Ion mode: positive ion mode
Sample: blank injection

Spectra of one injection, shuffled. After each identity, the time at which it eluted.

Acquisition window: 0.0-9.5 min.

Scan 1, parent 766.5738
57.0704 103 C4H9+
67.0546 80 C5H7+
71.0859 82 C5H11+
81.0700 86 C6H9+
86.0966 190 C5H12N+
95.0855 119 C7H11+
146.9818 145
184.0734 999 C5H15NO4P+
341.3050 220 C21H41O3+
627.5358 179 C41H71O4+
Scan 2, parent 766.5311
57.0704 89 C4H9+
71.0860 96 C5H11+
81.0701 93 C6H9+
86.0965 557 C5H12N+
95.0856 106 C7H11+
146.9818 868 C2H5NaO4P+
164.0087 104 C2H8NNaO4P+
184.0735 999
583.4707 194
707.4651 82 C38H69NaO8P+
Scan 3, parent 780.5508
57.0703 106 C4H9+
67.0545 74 C5H7+
71.0858 114 C5H11+
81.0700 94 C6H9+
86.0965 457 C5H12N+
95.0855 115 C7H11+
146.9818 999 C2H5NaO4P+
184.0733 657
597.4861 180
721.4788 71 C39H71NaO8P+
Scan 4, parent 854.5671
67.0545 77 C5H7+
79.0543 65 C6H7+
81.0700 87 C6H9+
86.0965 662 C5H12N+
93.0698 91 C7H9+
95.0855 105 C7H11+
146.9818 999 C2H5NaO4P+
184.0733 259
671.5005 212
795.4876 66
Scan 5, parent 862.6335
86.0965 223 C5H12N+
124.9998 44 C2H6O4P+
146.9818 278
184.0735 999 C5H15NO4P+
185.0769 63
Scan 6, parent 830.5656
57.0705 39
71.0860 34
81.0701 46 C6H9+
86.0965 619 C5H12N+
95.0856 84 C7H11+
105.0698 35
146.9819 999 C2H5NaO4P+
184.0733 942
185.0774 40
647.5048 207 C43H67O4+

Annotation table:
1 (766.5738): Composition C44H81NO7P+; not identified further. Likely class: Glycerophospholipids. Eluted at 9.3 min.
2 (766.5311): Composition C41H78NNaO8P+; not identified further. Likely class: Glycerophospholipids. Eluted at 8.0 min.
3 (780.5508): C42H80NNaO8P+; most likely C42H80NO8P as [M+Na]+. No structure assigned. Likely class: Glycerophospholipids. Eluted at 8.6 min.
4 (854.5671): C48H82NNaO8P+; most likely C48H82NO8P as [M+Na]+. No structure assigned. Likely class: Glycerophospholipids. Eluted at 8.1 min.
5 (862.6335): C50H89NO8P+; most likely C50H88NO8P as [M+H]+. No structure assigned. Eluted at 9.1 min.
6 (830.5656): Composition C46H82NNaO8P+; not identified further. Likely class: Glycerophospholipids. Eluted at 9.1 min.
